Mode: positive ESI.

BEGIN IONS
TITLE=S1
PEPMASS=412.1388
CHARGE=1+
147.044 15 C9H7O2+
175.039 100 C10H7O3+
177.055 3
221.082 6 C12H13O4+
336.087 3
338.102 5 C19H16NO5+ (loss of C3H6O2)
352.118 12 C20H18NO5+ (loss of C2H4O2)
362.102 19 C21H16NO5+ (loss of CH6O2)
380.113 13 C21H18NO6+ (loss of CH4O)
412.139 78 C22H22NO7+ (precursor)
END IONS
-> Ion formula C22H22NO7+; adduct and structure open. Energy setting: 27.5.

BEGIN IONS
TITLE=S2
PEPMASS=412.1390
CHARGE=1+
147.044 14 C9H7O2+
175.039 100 C10H7O3+
221.081 8 C12H13O4+
338.101 6 C19H16NO5+ (loss of C3H6O2)
347.079 3
352.119 9 C20H18NO5+ (loss of C2H4O2)
362.102 18 C21H16NO5+ (loss of CH6O2)
380.113 10 C21H18NO6+ (loss of CH4O)
412.139 79 C22H22NO7+ (precursor)
END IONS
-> Ion formula C22H22NO7+; adduct and structure open. Energy setting: 27.5.

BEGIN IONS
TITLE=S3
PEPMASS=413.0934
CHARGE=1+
85.029 10 C4H5O2+
87.056 10 C3H7N2O+
133.061 22 C4H9N2O3+
145.035 9
151.039 14 C8H7O3+
155.019 8
157.034 9
161.030 11
169.035 13
173.030 14 C4H5N4O4+
187.046 9 C5H7N4O4+
197.029 13
215.040 10
239.039 5 C6H6F3N4O3+
245.050 30
261.060 23 C9H8F3N4O2+
269.049 7
279.071 14
289.055 11 C10H8F3N4O3+
305.050 12
307.066 16
353.071 21 C12H8F3N8O2+ (loss of C2H4O2)
367.088 22 C13H10F3N8O2+ (loss of CH2O2)
371.083 8 C12H10F3N8O3+ (loss of C2H2O)
377.073 10 C14H8F3N8O2+ (loss of 2 H2O)
385.098 25 C13H12F3N8O3+ (loss of CO)
395.086 9
413.092 100 C14H12F3N8O4+ (precursor)
END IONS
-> Formula only (level 4): C14H11F3N8O4, [M+H]+. Energy setting: 27.5.

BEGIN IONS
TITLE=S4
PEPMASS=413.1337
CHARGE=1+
99.045 1 C5H7O2+
145.028 1 C9H5O2+
177.055 2 C10H9O3+
225.079 1
251.093 1
257.068 1
269.067 1 C12H13O7+
284.092 10 C16H14NO4+
284.121 1
286.072 1 C15H12NO5+
295.072 1 C16H11N2O4+
312.085 1
327.098 1 C17H15N2O5+ (loss of C4H6O2)
367.128 3 C20H19N2O5+ (loss of CH2O2)
381.107 2 C20H17N2O6+ (loss of CH4O)
385.140 1 C20H21N2O6+ (loss of CO)
395.124 2 C21H19N2O6+ (loss of H2O)
413.134 100 C21H21N2O7+ (precursor)
END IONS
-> Ion formula probably C21H21N2O7+. Energy setting: 27.5.

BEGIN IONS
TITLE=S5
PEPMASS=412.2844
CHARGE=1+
81.070 7 C6H9+
93.070 6 C7H9+
95.086 5 C7H11+
107.050 8 C7H7O+
107.086 5 C8H11+
112.076 5 C6H10NO+
135.044 17 C8H7O2+
152.071 100 C8H10NO2+
158.081 6 C7H12NO3+
412.284 14 C26H38NO3+ (precursor)
END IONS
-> Ion formula C26H38NO3+; adduct and structure open. Energy setting: 27.5.

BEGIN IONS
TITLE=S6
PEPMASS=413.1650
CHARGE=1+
69.034 9 C4H5O+
81.034 7 C5H5O+
85.029 5 C4H5O2+
97.029 5 C5H5O2+
99.045 100 C5H7O2+
117.055 21 C5H9O3+
153.076 9 C5H13O5+
261.096 7 C11H17O7+
END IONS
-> C16H29O12+; most likely C16H28O12 as [M+H]+. No structure assigned. Energy setting: 27.5.

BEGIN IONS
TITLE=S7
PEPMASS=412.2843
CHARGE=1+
67.055 4
79.055 4
81.071 6 C6H9+
91.055 4 C7H7+
93.070 8 C7H9+
95.086 4 C7H11+
105.070 5 C8H9+
107.086 4
109.102 3
119.086 6 C9H11+
121.065 100 C8H9O+
131.086 4
133.101 4
138.091 19 C8H12NO+
219.174 6 C15H23O+
356.259 11 C23H34NO2+ (loss of C3H4O)
394.275 6 C26H36NO2+ (loss of H2O)
412.285 21 C26H38NO3+ (precursor)
END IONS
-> Ion formula C26H38NO3+; adduct and structure open. Energy setting: 27.5.

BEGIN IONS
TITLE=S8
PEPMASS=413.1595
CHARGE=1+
81.070 4 C6H9+
136.052 7
151.075 49 C9H11O2+
155.049 8 C11H7O+
160.052 17 C10H8O2+•
167.070 6 C9H11O3+
175.076 20 C11H11O2+
183.045 5 C12H7O2+
187.076 7 C12H11O2+
215.071 8 C13H11O3+
245.096 4 C18H13O+
261.091 7 C18H13O2+
272.088 4
273.090 21
275.109 7
276.116 4
288.076 5
289.087 18
291.102 4 C19H15O3+
303.102 15 C20H15O3+
304.110 41 C20H16O3+•
305.079 8
309.112 5 C19H17O4+
320.094 19
322.118 9
335.128 100 C21H19O4+ (loss of C2H6O3)
353.140 29 C21H21O5+ (loss of C2H4O2)
413.159 7 C23H25O7+ (precursor)
END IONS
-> Ion formula C23H25O7+; adduct and structure open. Energy setting: 27.5.

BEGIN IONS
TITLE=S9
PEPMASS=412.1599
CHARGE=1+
81.034 5 C5H5O+
85.029 5 C4H5O2+
99.045 27 C5H7O2+
106.065 3 C7H8N+
108.081 4 C7H10N+
121.065 5 C8H9O+
123.044 7 C7H7O2+
127.039 2 C6H7O3+
134.060 2 C8H8NO+
135.044 6 C8H7O2+
136.076 4 C8H10NO+
137.060 7 C8H9O2+
146.060 5 C9H8NO+
151.062 6 C8H9NO2+•
152.071 23 C8H10NO2+
153.054 2 C8H9O3+
162.054 6 C9H8NO2+
164.070 27 C9H10NO2+
176.070 7 C10H10NO2+
190.086 2 C11H12NO2+
191.069 4 C11H11O3+
200.070 2 C12H10NO2+
206.081 2 C11H12NO3+
242.079 2
278.102 3 C14H16NO5+
296.113 32 C14H18NO6+
394.149 27 C19H24NO8+ (loss of H2O)
412.158 100 C19H26NO9+ (precursor)
END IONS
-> Ion formula C19H26NO9+; adduct and structure open. Energy setting: 27.5.

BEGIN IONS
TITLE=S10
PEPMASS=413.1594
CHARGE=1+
79.055 12 C6H7+
105.071 5 C8H9+
107.050 25 C7H7O+
124.052 4
131.049 10 C9H7O+
133.065 4
167.070 100 C9H11O3+
191.070 33 C11H11O3+
199.075 29 C13H11O2+
203.086 3
215.085 7 C17H11+
218.073 3
233.096 19 C17H13O+
246.067 7
260.083 7
261.091 26 C18H13O2+
263.070 3
277.085 4
278.094 8
289.085 32
290.093 10 C19H14O3+•
291.064 4
293.117 9 C19H17O3+
306.088 10
307.095 8
321.112 68 C20H17O4+ (loss of C3H8O3)
322.119 4
353.138 41 C21H21O5+ (loss of C2H4O2)
END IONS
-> Ion formula C23H25O7+; adduct and structure open. Energy setting: 27.5.

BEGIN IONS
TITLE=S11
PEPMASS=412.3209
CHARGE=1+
69.071 4
71.086 7
81.071 4 C6H9+
95.086 5 C7H11+
105.070 100 C8H9+
107.086 4 C8H11+
109.102 3 C8H13+
121.065 14 C8H9O+
122.068 5
122.097 53 C8H12N+
165.127 6 C11H17O+
291.232 5 C19H31O2+
412.321 58 C27H42NO2+ (precursor)
END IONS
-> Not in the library, but it fragments like FA 18:3 amide of phenethylamine offset by +30.0106 = +CH2O. That gives C27H41NO2 ([M+H]+). The link is tentative. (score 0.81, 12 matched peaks). Energy setting: 27.5.

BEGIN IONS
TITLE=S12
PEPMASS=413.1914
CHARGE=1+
81.034 25 C5H5O+
84.045 10 C4H6NO+
85.029 4
97.029 23 C5H5O2+
99.045 23 C5H7O2+
105.070 100 C8H9+
109.029 3
111.044 9 C6H7O2+
114.055 7 C5H8NO2+
122.097 27 C8H12N+
130.050 12 C5H8NO3+
136.076 4
148.076 4
162.055 7 C9H8NO2+
164.070 7 C9H10NO2+
190.123 43 C12H16NO+
192.065 4
194.081 14 C10H12NO3+
208.061 41 C10H10NO4+
234.112 86 C13H16NO3+
238.070 14 C11H12NO5+
256.083 3
329.149 28 C18H21N2O4+ (loss of CH8O4)
359.160 7 C19H23N2O5+ (loss of 3 H2O)
377.171 67 C19H25N2O6+ (loss of 2 H2O)
395.180 29
413.197 32 C19H29N2O8+ (precursor)
END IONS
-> C19H29N2O8+; most likely C19H28N2O8 as [M+H]+. No structure assigned. Class: Carboxylic acids and derivatives. Energy setting: 27.5.

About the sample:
Organism listed for the study: Coptis chinensis
Mass spectrometer: Q Exactive
Title: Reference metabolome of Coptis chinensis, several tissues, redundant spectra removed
